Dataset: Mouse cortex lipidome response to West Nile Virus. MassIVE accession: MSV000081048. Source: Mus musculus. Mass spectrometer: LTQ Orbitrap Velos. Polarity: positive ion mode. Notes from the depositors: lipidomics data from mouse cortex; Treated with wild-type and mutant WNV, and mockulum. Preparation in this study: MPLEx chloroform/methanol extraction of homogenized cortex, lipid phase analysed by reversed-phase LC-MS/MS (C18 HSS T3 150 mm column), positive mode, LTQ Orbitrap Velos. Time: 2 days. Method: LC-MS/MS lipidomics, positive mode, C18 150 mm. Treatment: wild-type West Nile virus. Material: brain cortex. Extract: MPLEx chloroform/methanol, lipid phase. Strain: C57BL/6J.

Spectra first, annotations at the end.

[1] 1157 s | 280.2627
95.0854 7 C7H11+
97.1011 4 C7H13+
109.1010 7 C8H13+
114.0912 4 C6H12NO+
121.1009 3 C9H13+
123.1166 5 C9H15+
128.1067 4 C7H14NO+
133.1009 3 C10H13+
135.1166 4 C10H15+
137.1321 3 C10H17+
142.1223 4 C8H16NO+
147.1165 3 C11H15+
149.1322 4 C11H17+
151.1478 4 C11H19+
161.1321 4
163.1478 4 C12H19+
165.1634 5 C12H21+
179.1791 4 C13H23+
184.1692 3 C11H22NO+
245.2259 33 C18H29+
263.2366 50 C18H31O+
280.2629 100 C18H34NO+ precursor
[2] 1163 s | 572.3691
104.1069 52 C5H14NO+
133.0856 2
184.0729 100 C5H15NO4P+
258.1095 2
554.3591 8 C30H53NO6P+
572.3724 11 C30H55NO7P+ precursor
[3] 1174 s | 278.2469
95.0854 18 C7H11+
107.0853 6 C8H11+
109.1010 15 C8H13+
121.1009 9 C9H13+
123.1166 13 C9H15+
128.1067 4 C7H14NO+
135.1165 10 C10H15+
137.1321 9 C10H17+
145.1008 5 C11H13+
147.1166 5 C11H15+
149.1321 12 C11H17+
151.1477 6 C11H19+
159.1165 6
161.1321 6 C12H17+
163.1476 14 C12H19+
173.1321 8
177.1633 11 C13H21+
187.1478 6
233.2257 6 C17H29+
243.2103 44 C18H27+
261.2207 85 C18H29O+
278.2471 100 C18H32NO+ precursor
[4] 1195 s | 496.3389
104.1069 45 C5H14NO+
184.0730 100 C5H15NO4P+
226.1796 3
267.1628 3
268.1661 3
285.1731 5
286.1766 5 C11H29NO5P+
313.2730 3
478.3286 10 C24H49NO6P+
496.3383 32 C24H51NO7P+ precursor
[5] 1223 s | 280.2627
95.0854 6 C7H11+
97.1010 3 C7H13+
109.1010 6 C8H13+
114.0911 4 C6H12NO+
121.1009 3 C9H13+
123.1166 5 C9H15+
128.1067 4 C7H14NO+
133.1009 3 C10H13+
135.1166 4 C10H15+
137.1322 4 C10H17+
142.1223 4 C8H16NO+
147.1165 3 C11H15+
149.1322 5 C11H17+
151.1479 4 C11H19+
161.1321 4
163.1478 4 C12H19+
165.1634 5 C12H21+
175.1478 3
179.1792 4 C13H23+
245.2260 34 C18H29+
263.2369 49 C18H31O+
280.2629 100 C18H34NO+ precursor
[6] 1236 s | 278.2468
95.0854 9 C7H11+
107.0854 3 C8H11+
109.1010 7 C8H13+
121.1010 4 C9H13+
123.1166 8 C9H15+
128.1068 3 C7H14NO+
135.1167 5 C10H15+
137.1322 6 C10H17+
147.1167 3 C11H15+
149.1323 7 C11H17+
151.1478 4 C11H19+
159.1165 3
161.1322 3 C12H17+
163.1478 8 C12H19+
173.1321 5
177.1634 6 C13H21+
187.1479 4
219.2103 3 C16H27+
233.2259 4 C17H29+
243.2104 28 C18H27+
261.2209 61 C18H29O+
278.2472 100 C18H32NO+ precursor
[7] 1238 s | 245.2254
91.0544 3 C7H7+
93.0701 3 C7H9+
95.0857 6 C7H11+
105.0701 4 C8H9+
107.0857 4 C8H11+
109.1014 4 C8H13+
119.0857 7 C9H11+
121.1013 7 C9H13+
123.1169 3 C9H15+
133.1013 14 C10H13+
135.1170 5 C10H15+
137.1326 2 C10H17+
147.1170 15 C11H15+
149.1326 6 C11H17+
161.1326 18 C12H17+
163.1482 8 C12H19+
175.1483 15 C13H19+
177.1639 2 C13H21+
189.1638 8 C14H21+
203.1796 4 C15H23+
217.1952 2 C16H25+
245.2264 100 C18H29+ precursor
[8] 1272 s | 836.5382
91.0547 13 C7H7+
93.0697 13 C7H9+
95.0852 18 C7H11+
107.0845 11 C8H11+
109.1004 8 C8H13+
117.0695 10 C9H9+
121.1016 12 C9H13+
131.0852 19 C10H11+
133.1012 9 C10H13+
147.1151 10
155.0100 10 C3H8O5P+
184.0728 68
207.9966 14
280.2605 8
293.2290 8
311.2377 8 C22H31O+
341.3049 51 C21H41O3+
354.3015 9
651.5333 100
738.5755 8
749.5032 19
763.3715 14
[9] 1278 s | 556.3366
91.0540 3
93.0697 4
95.0857 6 C7H11+
105.0691 3
117.0698 5 C9H9+
119.0850 6 C9H11+
121.1007 6 C9H13+
131.0851 4 C10H11+
133.0853 6
133.1010 4 C10H13+
135.1162 6 C10H15+
157.1018 3
206.9767 4
243.2112 4
252.2844 3
285.2844 3
311.2885 3
373.2122 3
374.2048 3
414.1027 3
415.3195 100 C27H43O3+
510.1811 3
[10] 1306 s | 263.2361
93.0698 2 C7H9+
95.0854 13 C7H11+
107.0854 2 C8H11+
109.1010 12 C8H13+
113.0960 1 C7H13O+
119.0853 2 C9H11+
121.1010 4 C9H13+
123.1166 9 C9H15+
133.1010 3 C10H13+
135.1166 3 C10H15+
137.1322 5 C10H17+
147.1166 3 C11H15+
149.1323 4 C11H17+
151.1479 3 C11H19+
161.1322 4 C12H17+
163.1479 3 C12H19+
165.1635 4 C12H21+
175.1477 3 C13H19+
179.1791 1 C13H23+
189.1633 2 C14H21+
245.2259 21 C18H29+
263.2365 100 C18H31O+ precursor
[11] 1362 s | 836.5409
91.0542 9 C7H7+
93.0700 12 C7H9+
95.0854 22 C7H11+
105.0695 13 C8H9+
107.0852 11 C8H11+
109.1007 13 C8H13+
117.0700 7 C9H9+
129.0693 7 C10H9+
131.0847 10 C10H11+
133.1006 9 C10H13+
145.1011 12 C11H13+
147.0561 7
159.1163 7 C12H15+
184.0728 100
207.9974 10
311.2377 8 C22H31O+
341.3034 38 C21H41O3+
398.2667 9
581.2393 7
651.5323 85
695.4869 13
749.4962 15
[12] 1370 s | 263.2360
93.0698 2 C7H9+
95.0855 13 C7H11+
99.0803 1 C6H11O+
107.0854 2 C8H11+
109.1011 13 C8H13+
113.0960 1 C7H13O+
119.0855 2 C9H11+
121.1011 4 C9H13+
123.1167 8 C9H15+
133.1010 3 C10H13+
135.1167 4 C10H15+
137.1323 4 C10H17+
147.1167 3 C11H15+
149.1324 4 C11H17+
151.1480 3 C11H19+
161.1322 3 C12H17+
163.1479 4 C12H19+
165.1635 3 C12H21+
175.1479 3 C13H19+
189.1635 2 C14H21+
245.2260 21 C18H29+
263.2367 100 C18H31O+ precursor

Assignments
1 (280.2627): The ion is C18H34NO+.
2 (572.3691): Fragments are those of a lysophosphatidylcholine. Mass fits LPC 22:4, C30H54NO7P, as [M+H]+.
3 (278.2469): The ion is C18H32NO+.
4 (496.3389): Lipid: LPC 16:0 (C24H50NO7P, [M+H]+). The spectrum gives chain length, not branching or attachment site.
5 (280.2627): The ion is C18H34NO+. Likely class: Fatty Acyls.
6 (278.2468): The ion is C18H32NO+.
7 (245.2254): The ion is C18H29+.
8 (836.5382): Fragments are those of a phosphatidylserine. Mass fits PS 40:6, C46H78NO10P, as [M+H]+.
9 (556.3366): Level 3: LPE 24:5 | C29H50NO7P | [M+H]+.
10 (263.2361): The ion is C18H31O+. Likely class: Fatty Acyls.
11 (836.5409): PS 40:6, C46H78NO10P, [M+H]+; phosphatidylserine by its class-specific fragments.
12 (263.2360): The ion is C18H31O+. Likely class: Fatty Acyls.
